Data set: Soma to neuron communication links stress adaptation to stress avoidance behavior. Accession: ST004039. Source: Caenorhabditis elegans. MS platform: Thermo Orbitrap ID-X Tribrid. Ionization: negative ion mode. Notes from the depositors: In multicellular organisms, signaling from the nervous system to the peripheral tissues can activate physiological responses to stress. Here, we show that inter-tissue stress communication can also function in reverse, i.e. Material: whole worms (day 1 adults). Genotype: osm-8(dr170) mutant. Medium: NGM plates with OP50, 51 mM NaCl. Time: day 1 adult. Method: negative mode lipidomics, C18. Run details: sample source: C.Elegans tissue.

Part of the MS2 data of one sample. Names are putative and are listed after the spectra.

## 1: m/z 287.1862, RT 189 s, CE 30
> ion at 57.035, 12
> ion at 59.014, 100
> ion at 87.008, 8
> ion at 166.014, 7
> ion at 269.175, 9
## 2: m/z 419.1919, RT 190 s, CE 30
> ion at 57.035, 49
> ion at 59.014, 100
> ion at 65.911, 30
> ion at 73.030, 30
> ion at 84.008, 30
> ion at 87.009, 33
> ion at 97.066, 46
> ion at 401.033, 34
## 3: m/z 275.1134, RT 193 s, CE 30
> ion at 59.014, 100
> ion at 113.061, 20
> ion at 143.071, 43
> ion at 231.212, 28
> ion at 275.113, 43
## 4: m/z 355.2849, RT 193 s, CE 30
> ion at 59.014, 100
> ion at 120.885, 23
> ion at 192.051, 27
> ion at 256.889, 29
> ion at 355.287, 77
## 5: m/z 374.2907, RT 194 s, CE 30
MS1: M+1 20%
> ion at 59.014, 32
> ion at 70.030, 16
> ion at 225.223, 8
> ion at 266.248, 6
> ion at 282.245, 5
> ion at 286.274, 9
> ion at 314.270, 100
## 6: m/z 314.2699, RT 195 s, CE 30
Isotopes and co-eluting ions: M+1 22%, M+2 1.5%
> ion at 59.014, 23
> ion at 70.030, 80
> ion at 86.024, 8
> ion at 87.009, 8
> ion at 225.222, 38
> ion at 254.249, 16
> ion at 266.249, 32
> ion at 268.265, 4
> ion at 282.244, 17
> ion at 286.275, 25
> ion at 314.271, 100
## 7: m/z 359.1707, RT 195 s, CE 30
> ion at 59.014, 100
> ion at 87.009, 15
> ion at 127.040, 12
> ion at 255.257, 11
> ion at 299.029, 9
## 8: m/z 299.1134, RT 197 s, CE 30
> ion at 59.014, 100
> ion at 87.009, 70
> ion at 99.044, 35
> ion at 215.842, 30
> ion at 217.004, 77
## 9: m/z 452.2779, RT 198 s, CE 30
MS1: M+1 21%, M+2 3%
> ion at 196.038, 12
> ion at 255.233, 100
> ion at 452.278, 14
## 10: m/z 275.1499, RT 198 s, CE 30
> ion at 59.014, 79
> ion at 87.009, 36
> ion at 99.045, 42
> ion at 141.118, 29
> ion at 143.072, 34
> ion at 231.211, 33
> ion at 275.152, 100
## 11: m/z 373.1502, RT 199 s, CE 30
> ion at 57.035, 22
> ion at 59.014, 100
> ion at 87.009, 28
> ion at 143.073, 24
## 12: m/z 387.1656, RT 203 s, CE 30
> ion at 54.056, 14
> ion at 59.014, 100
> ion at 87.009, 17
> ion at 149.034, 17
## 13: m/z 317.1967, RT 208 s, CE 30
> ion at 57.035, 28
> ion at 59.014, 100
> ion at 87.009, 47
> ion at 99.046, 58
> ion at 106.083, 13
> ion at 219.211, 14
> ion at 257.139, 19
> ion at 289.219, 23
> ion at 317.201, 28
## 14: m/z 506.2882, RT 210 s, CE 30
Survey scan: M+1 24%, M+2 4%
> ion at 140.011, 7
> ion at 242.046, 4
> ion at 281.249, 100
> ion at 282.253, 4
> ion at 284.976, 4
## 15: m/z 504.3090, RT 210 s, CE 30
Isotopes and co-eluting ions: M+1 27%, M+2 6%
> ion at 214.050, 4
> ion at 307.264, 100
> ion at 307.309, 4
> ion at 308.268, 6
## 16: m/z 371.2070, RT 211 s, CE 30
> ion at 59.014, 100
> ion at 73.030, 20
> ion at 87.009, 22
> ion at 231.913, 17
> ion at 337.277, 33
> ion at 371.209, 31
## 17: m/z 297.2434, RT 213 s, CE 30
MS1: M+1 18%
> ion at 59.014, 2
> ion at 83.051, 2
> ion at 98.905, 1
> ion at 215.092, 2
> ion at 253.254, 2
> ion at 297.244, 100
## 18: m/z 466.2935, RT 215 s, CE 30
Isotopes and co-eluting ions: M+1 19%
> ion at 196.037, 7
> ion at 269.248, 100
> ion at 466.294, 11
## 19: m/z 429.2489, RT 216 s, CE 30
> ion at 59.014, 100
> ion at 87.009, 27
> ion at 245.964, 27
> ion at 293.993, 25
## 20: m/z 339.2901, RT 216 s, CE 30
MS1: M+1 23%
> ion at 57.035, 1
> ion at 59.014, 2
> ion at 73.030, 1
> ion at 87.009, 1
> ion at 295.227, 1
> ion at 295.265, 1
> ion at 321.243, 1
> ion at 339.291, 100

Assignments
1 (287.1862): Ion formula C15H27O5-; adduct and structure open.
Peak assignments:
m/z 57.035 C3H5O-
m/z 59.014 C2H3O2-
m/z 87.008 C3H3O3-
2 (419.1919): Ion formula C19H31O10-; adduct and structure open.
Peak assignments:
m/z 57.035 C3H5O-
m/z 59.014 C2H3O2-
m/z 73.030 C3H5O2-
m/z 87.009 C3H3O3-
m/z 97.066 C6H9O-
3 (275.1134): Ion formula C12H19O7-; adduct and structure open.
Peak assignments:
m/z 59.014 C2H3O2-
m/z 113.061 C6H9O2-
m/z 143.071 C7H11O3-
m/z 275.113 C12H19O7- precursor
4 (355.2849): Ion formula C21H39O4-; adduct and structure open.
Peak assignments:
m/z 59.014 C2H3O2-
m/z 355.287 C21H39O4- precursor
5 (374.2907): Ion formula C20H40NO5-; adduct and structure open. Likely class: Carboxylic acids and derivatives.
Peak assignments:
m/z 59.014 C2H3O2-
m/z 70.030 C3H4NO-
m/z 225.223 C15H29O-
m/z 266.248 C17H32NO-
m/z 282.245 C17H32NO2- (loss of C3H8O3)
m/z 314.270 C18H36NO3- (loss of C2H4O2)
6 (314.2699): Ion formula C18H36NO3-; adduct and structure open.
Peak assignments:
m/z 59.014 C2H3O2-
m/z 70.030 C3H4NO-
m/z 86.024 C3H4NO2-
m/z 87.009 C3H3O3-
m/z 225.222 C15H29O- (loss of C3H7NO2)
m/z 254.249 C16H32NO- (loss of C2H4O2)
m/z 266.249 C17H32NO- (loss of CH4O2)
m/z 268.265 C17H34NO- (loss of CH2O2)
m/z 282.244 C17H32NO2- (loss of CH4O)
m/z 286.275 C17H36NO2- (loss of CO)
m/z 314.271 C18H36NO3- precursor
7 (359.1707): Ion formula C17H27O8-; adduct and structure open.
Peak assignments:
m/z 59.014 C2H3O2-
m/z 87.009 C3H3O3-
m/z 127.040 C6H7O3-
8 (299.1134): Ion formula C14H19O7-; adduct and structure open.
Peak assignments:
m/z 59.014 C2H3O2-
m/z 87.009 C3H3O3-
m/z 99.044 C5H7O2-
9 (452.2779): [M-H]- of LPE 16:0, C21H44NO7P (rule-based lipid annotation). The spectrum gives chain length, not branching or attachment site.
Peak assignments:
m/z 196.038 C5H11NO5P-
m/z 255.233 C16H31O2-
m/z 452.278 C21H43NO7P- precursor
10 (275.1499): Ion formula C13H23O6-; adduct and structure open.
Peak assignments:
m/z 59.014 C2H3O2-
m/z 87.009 C3H3O3-
m/z 99.045 C5H7O2-
m/z 143.072 C7H11O3-
m/z 275.152 C13H23O6- precursor
11 (373.1502): Ion formula C17H25O9-; adduct and structure open.
Peak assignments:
m/z 57.035 C3H5O-
m/z 59.014 C2H3O2-
m/z 87.009 C3H3O3-
12 (387.1656): Ion formula C18H27O9-; adduct and structure open.
Peak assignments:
m/z 59.014 C2H3O2-
m/z 87.009 C3H3O3-
13 (317.1967): Ion formula C16H29O6-; adduct and structure open.
Peak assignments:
m/z 57.035 C3H5O-
m/z 59.014 C2H3O2-
m/z 87.009 C3H3O3-
m/z 99.046 C5H7O2-
m/z 257.139 C13H21O5- (loss of C3H8O)
14 (506.2882): C24H45NO8P-; most likely C24H46NO8P as [M-H]-. No structure assigned. Likely class: Glycerophospholipids.
Peak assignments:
m/z 140.011 C2H7NO4P-
m/z 281.249 C18H33O2-
Possible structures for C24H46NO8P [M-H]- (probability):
0.15 CCCCCCCCC=CCCCCCCCC(=O)OCC(COP(=O)(O)OCCN)OC=O (in silico)
0.08 CCCCCCCCC=CCCCCCCCC(=O)OC(COC=O)COP(=O)(O)OCCN (in silico)
0.77 not listed
15 (504.3090): [M-H]- of LPE 20:2, C25H48NO7P (rule-based lipid annotation). Double-bond position and branching are not determined.
Peak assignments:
m/z 214.050 C12H8NO3-
m/z 307.264 C20H35O2-
16 (371.2070): Ion formula C19H31O7-; adduct and structure open.
Peak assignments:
m/z 59.014 C2H3O2-
m/z 73.030 C3H5O2-
m/z 87.009 C3H3O3-
m/z 371.209 C19H31O7- precursor
17 (297.2434): Ion formula C18H33O3-; adduct and structure open.
Peak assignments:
m/z 59.014 C2H3O2-
m/z 83.051 C5H7O-
m/z 253.254 C17H33O- (loss of CO2)
m/z 297.244 C18H33O3- precursor
Possible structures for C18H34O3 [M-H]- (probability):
0.09 6-keto stearic acid, CCCCCCCCCCCCC(=O)CCCCC(=O)O
0.05 4-Oxooctadecanoic acid, CCCCCCCCCCCCCCC(=O)CCC(=O)O
0.86 not listed
18 (466.2935): Lipid: LPE 17:0 (C22H46NO7P, [M-H]-).
Peak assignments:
m/z 196.037 C5H11NO5P-
m/z 269.248 C17H33O2-
m/z 466.294 C22H45NO7P- precursor
19 (429.2489): Ion formula C22H37O8-; adduct and structure open.
Peak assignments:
m/z 59.014 C2H3O2-
m/z 87.009 C3H3O3-
20 (339.2901): C21H39O3-; most likely C21H40O3 as [M-H]-. No structure assigned.
Peak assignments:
m/z 57.035 C3H5O-
m/z 59.014 C2H3O2-
m/z 73.030 C3H5O2-
m/z 87.009 C3H3O3-
m/z 295.227 C18H31O3- (loss of C3H8)
m/z 339.291 C21H39O3- precursor
